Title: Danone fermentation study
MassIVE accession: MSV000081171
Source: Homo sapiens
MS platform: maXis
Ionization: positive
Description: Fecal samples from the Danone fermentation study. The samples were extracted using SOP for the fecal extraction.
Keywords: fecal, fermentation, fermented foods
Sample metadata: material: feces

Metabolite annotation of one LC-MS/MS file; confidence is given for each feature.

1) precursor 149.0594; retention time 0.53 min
ion 77.037: 3; ion 84.045: 4; ion 85.064: 1; ion 88.952: 2; ion 103.056: 3; ion 105.032: 20 "C7H5O+ loss of C2H4O";
ion 107.047: 1; ion 120.043: 1; ion 130.120: 2; ion 131.052: 3; ion 131.073: 2; ion 132.003: 2;
ion 134.040: 2; ion 138.045: 2; ion 146.999: 1; ion 149.061: 100 "C9H9O2+ (precursor)"
Which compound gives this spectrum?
C9H9O2+; most likely C9H8O2 as [M+H]+. No structure assigned. (p = 0.93).
Structure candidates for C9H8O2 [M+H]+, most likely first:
10% Cinnamic acid, O=C(O)C=Cc1ccccc1
3% 3-Isochromanone, O=C1Cc2ccccc2CO1
87% not listed

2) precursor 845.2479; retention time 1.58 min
ion 123.044: 15 "C7H7O2+"; ion 139.038: 40 "C7H7O3+"; ion 147.049: 3; ion 165.053: 8; ion 179.052: 3; ion 181.054: 2;
ion 199.028: 2; ion 207.062: 3; ion 208.008: 2; ion 217.078: 3; ion 243.228: 2; ion 259.039: 2;
ion 263.142: 3; ion 273.076: 7 "C15H13O5+"; ion 291.086: 100 "C15H15O6+"; ion 292.088: 27; ion 317.109: 2; ion 381.087: 2;
ion 394.987: 2; ion 419.705: 2; ion 421.130: 2; ion 422.704: 2; ion 423.127: 35 "C20H23O10+"; ion 424.134: 12 "C20H24O10+•";
ion 425.212: 4; ion 447.123: 2; ion 497.060: 2; ion 807.997: 8
What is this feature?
The ion is C40H45O20+. Class: Flavonoids. (p = 0.94).
Structure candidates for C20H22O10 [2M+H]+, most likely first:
30% Oc1ccc(C2Oc3cc(OC4OCC(O)C(O)C4O)cc(O)c3CC2O)cc1O
8% OCC1OC(Oc2cc(O)c3c(c2)OC(c2ccc(O)c(O)c2)C(O)C3)C(O)C1O
62% not listed

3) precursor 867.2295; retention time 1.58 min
ion 111.152: 2; ion 119.044: 3; ion 123.040: 10; ion 139.040: 10; ion 140.040: 4; ion 181.048: 4;
ion 198.069: 2; ion 207.014: 3; ion 291.082: 23; ion 292.088: 11 "C22H12O+•"; ion 326.785: 2; ion 352.829: 4;
ion 377.120: 3; ion 392.666: 3; ion 407.152: 2; ion 423.125: 9; ion 424.134: 10; ion 425.139: 6 "C27H21O5+";
ion 445.112: 100; ion 446.113: 23; ion 447.115: 10; ion 447.155: 2; ion 447.998: 3; ion 448.116: 4;
ion 461.107: 4; ion 654.162: 3; ion 691.121: 3; ion 756.954: 3
Annotation?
The ion is C40H44NaO20+. Class: Flavonoids. (p = 0.92)

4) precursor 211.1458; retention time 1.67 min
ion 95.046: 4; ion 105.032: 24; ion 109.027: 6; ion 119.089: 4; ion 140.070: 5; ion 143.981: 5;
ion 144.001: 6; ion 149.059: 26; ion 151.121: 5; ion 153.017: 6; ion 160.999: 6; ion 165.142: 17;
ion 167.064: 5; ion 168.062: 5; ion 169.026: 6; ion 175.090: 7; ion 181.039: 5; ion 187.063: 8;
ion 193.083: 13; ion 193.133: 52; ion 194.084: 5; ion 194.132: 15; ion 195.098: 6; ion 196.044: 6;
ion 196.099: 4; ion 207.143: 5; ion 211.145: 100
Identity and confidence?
Unassigned.

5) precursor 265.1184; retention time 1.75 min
ion 83.061: 3 "C4H7N2+ loss of C9H10O4"; ion 84.044: 9 "C4H6NO+ loss of C9H11NO3"; ion 91.054: 7 "C7H7+ benzyl/tropylium"; ion 101.072: 3 "C4H9N2O+ loss of C9H8O3"; ion 129.065: 9; ion 130.050: 100 "C5H8NO3+ from *C(CCC(N)=O)C(=O)O";
ion 131.053: 6; ion 136.074: 10; ion 147.076: 16 "C5H11N2O3+ from *NC(CCC(N)=O)C(=O)O"; ion 219.112: 4 "C12H15N2O2+ loss of CH2O2"; ion 247.107: 5 "C13H15N2O3+ loss of H2O"; ion 248.091: 7 "C13H14NO4+ loss of NH3";
ion 265.118: 19 "C13H17N2O4+ (precursor)"
What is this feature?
[M+H]+ of Phenylacetylglutamine (C13H16N2O4); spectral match. NC(=O)CCC(NC(=O)Cc1ccccc1)C(=O)O. Belongs to Organic acids and derivatives > Carboxylic acids and derivatives.

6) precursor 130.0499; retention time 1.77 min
ion 83.056: 18; ion 84.045: 100 "C4H6NO+ loss of CH2O2"; ion 84.081: 8; ion 86.098: 10; ion 86.974: 11; ion 97.990: 5;
ion 101.060: 8; ion 111.045: 8; ion 112.117: 7; ion 130.050: 74 "C5H8NO3+ (precursor)"
Best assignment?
The ion is C5H8NO3+. Possibly formed in the source. (p = 0.95)

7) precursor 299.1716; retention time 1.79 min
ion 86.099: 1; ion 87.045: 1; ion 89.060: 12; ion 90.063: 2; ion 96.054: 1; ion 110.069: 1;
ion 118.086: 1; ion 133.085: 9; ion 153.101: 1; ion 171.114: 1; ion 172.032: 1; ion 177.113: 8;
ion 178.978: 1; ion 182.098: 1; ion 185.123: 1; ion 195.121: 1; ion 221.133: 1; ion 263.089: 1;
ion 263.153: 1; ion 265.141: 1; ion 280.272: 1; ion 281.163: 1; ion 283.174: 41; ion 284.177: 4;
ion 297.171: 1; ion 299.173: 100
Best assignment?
No annotation.

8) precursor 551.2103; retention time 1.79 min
ion 130.049: 2; ion 287.101: 100 "C13H16N2NaO4+"; ion 288.105: 15; ion 289.116: 5; ion 337.105: 11 "C18H18NaO5+"
Best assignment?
The ion is C26H32N4NaO8+. Class: Carboxylic acids and derivatives. (p = 0.99)

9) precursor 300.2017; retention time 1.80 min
ion 89.059: 32 "C4H9O2+ from *CCOCCO"; ion 133.086: 23 "C6H13O3+ from *CCOCCOCCO"; ion 154.089: 2; ion 164.084: 8; ion 171.120: 3; ion 177.072: 2;
ion 177.112: 10; ion 195.124: 2; ion 198.113: 2; ion 239.146: 6; ion 281.107: 2; ion 281.166: 3;
ion 283.176: 100 "C12H27O7+ loss of NH3"; ion 284.181: 9
Which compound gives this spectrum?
Hexaethylene glycol, OCCOCCOCCOCCOCCOCCO; C12H26O7, [M+NH4]+. No standard was run. Class: Organooxygen compounds. (p = 0.92).
Structure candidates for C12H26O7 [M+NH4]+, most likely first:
92% Hexaethylene glycol, OCCOCCOCCOCCOCCOCCO
8% not listed

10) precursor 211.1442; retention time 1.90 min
ion 105.034: 2; ion 123.046: 1; ion 123.091: 1; ion 149.059: 4; ion 165.139: 16 "C10H17N2+ loss of CH2O2"; ion 166.141: 2;
ion 177.140: 1; ion 178.062: 2; ion 193.134: 53 "C11H17N2O+ loss of H2O"; ion 194.138: 5; ion 211.144: 100 "C11H19N2O2+ (precursor)"
Annotation?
C11H19N2O2+; most likely C11H18N2O2 as [M+H]+. No structure assigned. (p = 0.93).
Structure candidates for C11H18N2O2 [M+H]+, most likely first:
38% 8-(1H-imidazol-5-yl)octanoic acid, O=C(O)CCCCCCCc1cnc[nH]1
62% not listed

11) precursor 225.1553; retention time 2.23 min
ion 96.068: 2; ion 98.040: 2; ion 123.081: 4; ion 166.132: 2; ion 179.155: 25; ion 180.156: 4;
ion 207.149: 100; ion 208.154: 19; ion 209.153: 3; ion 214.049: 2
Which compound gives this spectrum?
Unassigned.

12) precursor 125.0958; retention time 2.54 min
ion 79.056: 5; ion 81.070: 7 "C6H9+ loss of C2H4O"; ion 82.075: 4; ion 83.050: 2 "C5H7O+ loss of C3H6"; ion 83.086: 2 "C6H11+ loss of C2H2O"; ion 84.960: 2;
ion 97.101: 7 "C7H13+ loss of CO"; ion 98.060: 2; ion 98.095: 2; ion 103.925: 3; ion 107.085: 17 "C8H11+ loss of H2O"; ion 111.081: 2 "C7H11O+ loss of CH2";
ion 125.095: 100 "C8H13O+ (precursor)"
Best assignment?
The ion is C8H13O+. (p = 1.00).
Structure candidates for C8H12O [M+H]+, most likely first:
4% 2,5,5-trimethylcyclopent-2-en-1-one, CC1=CCC(C)(C)C1=O
4% 2,3-Dimethyl-2-cyclohexen-1-one, CC1=C(C)C(=O)CCC1
3% 3,5-dimethylhexa-2,4-dienal, CC(C)=CC(C)=CC=O
3% CC1=C(C=O)C(C)CC1 (in silico)
86% not listed

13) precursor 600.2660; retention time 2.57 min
ion 156.011: 3; ion 159.078: 4; ion 174.070: 2; ion 181.050: 3; ion 187.076: 4; ion 199.076: 2 "C13H11O2+";
ion 204.077: 3; ion 219.104: 4; ion 231.098: 3; ion 249.112: 100 "C14H17O4+"; ion 250.116: 13; ion 251.126: 6;
ion 251.158: 2; ion 267.122: 39 "C14H19O5+"; ion 268.126: 5; ion 283.151: 4; ion 285.018: 2; ion 287.019: 3;
ion 337.105: 3; ion 598.253: 2
Which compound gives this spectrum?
C28H38O13, [M+NH4]+: Lyoniresinol 9'-glucoside or an isomer (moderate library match). COc1cc(C2c3c(cc(OC)c(O)c3OC)CC(CO)C2COC2OC(CO)C(O)C(O)C2O)cc(OC)c1O The isomer COc1cc(C2c3c(cc(OC)c(O)c3OC)CC(COC3OC(CO)C(O)C(O)C3O)C2CO)cc(OC)c1O fits about as well. Compound class: Lignans, neolignans and related compounds / Lignan glycosides.

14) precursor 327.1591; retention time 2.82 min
ion 121.063: 8; ion 131.048: 12; ion 133.064: 28 "C9H9O+ loss of C11H14O3"; ion 135.081: 7; ion 136.074: 15; ion 137.060: 100 "C8H9O2+ loss of C12H14O2";
ion 138.064: 11; ion 147.084: 8; ion 151.077: 16; ion 157.068: 7; ion 163.075: 58 "C10H11O2+ loss of C10H12O2"; ion 164.070: 25;
ion 165.072: 7; ion 181.050: 8 "C9H9O4+ loss of C11H14"; ion 182.082: 46; ion 183.079: 9 "C13H11O+ loss of C7H12O3"; ion 203.061: 7; ion 229.075: 9;
ion 247.085: 8; ion 263.108: 8; ion 295.132: 23 "C19H19O3+ loss of CH4O"; ion 296.139: 8; ion 301.130: 21; ion 311.148: 6;
ion 319.151: 6; ion 325.109: 6; ion 325.213: 10; ion 327.158: 87 "C20H23O4+ (precursor)"
Which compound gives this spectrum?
The ion is C20H23O4+. (p = 1.00).
Structure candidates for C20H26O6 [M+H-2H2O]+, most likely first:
30% Secoisolariciresinol, COc1cc(CC(CO)C(CO)Cc2ccc(O)c(OC)c2)ccc1O
70% not listed

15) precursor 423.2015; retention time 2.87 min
ion 133.064: 2; ion 161.060: 3; ion 163.075: 12 "C10H11O2+"; ion 167.070: 100 "C9H11O3+"; ion 168.074: 8; ion 179.071: 2;
ion 181.086: 4; ion 187.075: 3; ion 193.085: 11 "C11H13O3+"; ion 219.103: 4; ion 233.118: 5 "C14H17O3+ loss of C8H14O5"; ion 237.111: 3;
ion 323.128: 2; ion 355.155: 11 "C21H23O5+ loss of CH8O3"; ion 356.156: 2; ion 387.180: 11 "C22H27O6+ loss of 2 H2O"; ion 388.184: 3; ion 405.191: 11 "C22H29O7+ loss of H2O";
ion 406.195: 3
Which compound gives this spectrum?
The ion is C22H31O8+. Class: Dibenzylbutane lignans. (p = 1.00)

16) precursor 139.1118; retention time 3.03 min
ion 81.070: 6 "C6H9+ loss of C3H6O"; ion 93.058: 3; ion 94.077: 3; ion 95.085: 10 "C7H11+ loss of C2H4O"; ion 97.066: 5; ion 97.102: 3 "C7H13+ loss of C2H2O";
ion 111.080: 7 "C7H11O+ loss of C2H4"; ion 115.961: 2; ion 115.992: 3; ion 120.045: 2; ion 121.101: 12 "C9H13+ loss of H2O"; ion 123.081: 3 "C8H11O+ loss of CH4";
ion 139.113: 100 "C9H15O+ (precursor)"
Annotation?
The ion is C9H15O+. (p = 1.00)

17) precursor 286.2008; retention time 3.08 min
ion 85.029: 48 "C4H5O2+"; ion 86.028: 2; ion 87.045: 3 "C4H7O2+ loss of C11H21NO2"; ion 97.098: 3; ion 99.043: 2; ion 113.082: 3;
ion 125.100: 4; ion 127.077: 4; ion 135.116: 2 "C10H15+ loss of C5H13NO4"; ion 137.063: 3; ion 138.009: 3; ion 151.070: 3;
ion 155.110: 10; ion 165.025: 3; ion 201.101: 3; ion 211.090: 3; ion 215.014: 3; ion 225.082: 3;
ion 227.128: 17 "C12H19O4+ loss of C3H9N"; ion 239.115: 4; ion 240.136: 3; ion 247.020: 3; ion 251.100: 3; ion 251.126: 3;
ion 268.198: 4; ion 269.134: 3; ion 275.024: 3; ion 286.202: 100 "C15H28NO4+ (precursor)"
What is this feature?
The ion is C15H28NO4+. Class: Fatty Acyls. (p = 0.99)

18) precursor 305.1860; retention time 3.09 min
ion 95.085: 7 "C7H11+"; ion 108.080: 4; ion 110.096: 2; ion 120.082: 5; ion 121.088: 3; ion 124.076: 14 "C7H10NO+ loss of C10H15NO2";
ion 138.091: 15 "C8H12NO+ loss of C9H13NO2"; ion 139.092: 3; ion 146.100: 2; ion 160.072: 2; ion 166.087: 40 "C9H12NO2+ loss of C8H13NO"; ion 167.092: 4;
ion 168.103: 9; ion 169.098: 3; ion 172.112: 3; ion 173.112: 3; ion 174.127: 3; ion 180.103: 100 "C10H14NO2+ loss of C7H11NO";
ion 181.106: 7; ion 199.084: 2; ion 231.130: 2; ion 232.158: 2; ion 245.111: 2; ion 245.164: 25 "C15H21N2O+ loss of C2H4O2";
ion 246.169: 8; ion 289.183: 2; ion 303.176: 3; ion 305.186: 98 "C17H25N2O3+ (precursor)"
What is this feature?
The ion is C17H25N2O3+. (p = 0.98)

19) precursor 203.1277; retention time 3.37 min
ion 83.049: 4 "C5H7O+ loss of C5H12O3"; ion 93.072: 4; ion 97.065: 2 "C6H9O+ loss of C4H10O3"; ion 97.100: 5; ion 111.115: 2; ion 112.120: 1;
ion 115.075: 1 "C6H11O2+ loss of C4H8O2"; ion 121.101: 9 "C9H13+ loss of CH6O4"; ion 122.107: 3; ion 134.966: 2; ion 138.133: 1; ion 139.030: 1;
ion 139.112: 28 "C9H15O+ loss of CH2O2 + H2O"; ion 140.115: 4; ion 149.098: 4; ion 157.122: 5 "C9H17O2+ loss of CH2O2"; ion 160.082: 2; ion 167.106: 2 "C10H15O2+ loss of 2 H2O";
ion 168.053: 1; ion 168.108: 2; ion 168.997: 1; ion 176.091: 1; ion 179.067: 1; ion 185.118: 17 "C10H17O3+ loss of H2O";
ion 186.125: 4; ion 187.135: 3; ion 189.067: 1; ion 203.128: 100 "C10H19O4+ (precursor)"
Best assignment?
C10H19O4+; most likely C10H18O4 as [M+H]+. No structure assigned. Class: Fatty Acyls. (p = 0.95).
Structure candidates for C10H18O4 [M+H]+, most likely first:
49% Sebacic acid, O=C(O)CCCCCCCCC(=O)O
51% not listed

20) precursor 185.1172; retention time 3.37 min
ion 81.070: 25 "C6H9+ loss of C4H8O3"; ion 82.073: 5; ion 83.049: 11 "C5H7O+ loss of C5H10O2"; ion 84.054: 8; ion 93.071: 19 "C7H9+ loss of C3H8O3"; ion 95.074: 5;
ion 95.091: 14; ion 97.063: 12; ion 97.102: 36 "C7H13+ loss of C3H4O3"; ion 101.059: 6 "C5H9O2+ loss of C5H8O"; ion 110.105: 6; ion 111.117: 21 "C8H15+ loss of C2H2O3";
ion 117.927: 7; ion 121.101: 77 "C9H13+ loss of CH2O2 + H2O"; ion 122.107: 6; ion 123.116: 8; ion 133.098: 6; ion 135.945: 7;
ion 139.111: 100 "C9H15O+ loss of CH2O2"; ion 149.087: 7; ion 157.065: 10; ion 159.045: 10; ion 166.060: 6; ion 166.128: 6;
ion 166.993: 5; ion 167.100: 5; ion 168.111: 5; ion 179.025: 7
Best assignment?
The ion is C10H17O3+. (p = 1.00)

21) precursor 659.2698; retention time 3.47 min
ion 107.049: 8 "C7H7O+"; ion 155.070: 2; ion 181.050: 100 "C9H9O4+"; ion 182.052: 12; ion 187.108: 3; ion 199.059: 7 "C9H11O5+";
ion 281.155: 8; ion 317.173: 3; ion 325.088: 3; ion 343.102: 24 "C15H19O9+"; ion 344.105: 4
What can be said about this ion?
The ion is C34H43O13+. (p = 0.91)

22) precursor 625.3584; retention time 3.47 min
ion 166.088: 4; ion 180.101: 7 "C10H14NO2+"; ion 209.116: 4 "C12H17O3+"; ion 211.122: 7 "C14H15N2+"; ion 225.138: 7 "C15H17N2+"; ion 229.132: 4 "C14H17N2O+";
ion 231.113: 10 "C13H15N2O2+"; ion 270.135: 4 "C13H20NO5+"; ion 283.141: 6; ion 285.161: 16 "C17H21N2O2+"; ion 289.155: 5 "C16H21N2O3+"; ion 299.142: 6 "C22H19O+";
ion 301.156: 22 "C17H21N2O3+"; ion 329.149: 8 "C18H21N2O4+"; ion 343.166: 21 "C19H23N2O4+"; ion 344.174: 57; ion 345.179: 20; ion 373.175: 4 "C20H25N2O5+";
ion 408.228: 7 "C24H30N3O3+"; ion 466.235: 5 "C26H32N3O5+ loss of C8H17NO2"; ion 468.250: 100 "C26H34N3O5+ loss of C8H15NO2"; ion 469.254: 36; ion 470.261: 6; ion 593.332: 100 "C33H45N4O6+ loss of CH4O";
ion 594.332: 37; ion 595.335: 9; ion 623.330: 5; ion 625.360: 81 "C34H49N4O7+ (precursor)"
Annotation?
C34H49N4O7+; most likely C34H48N4O7 as [M+H]+. No structure assigned. Class: Tetrapyrroles and derivatives. (p = 0.91)
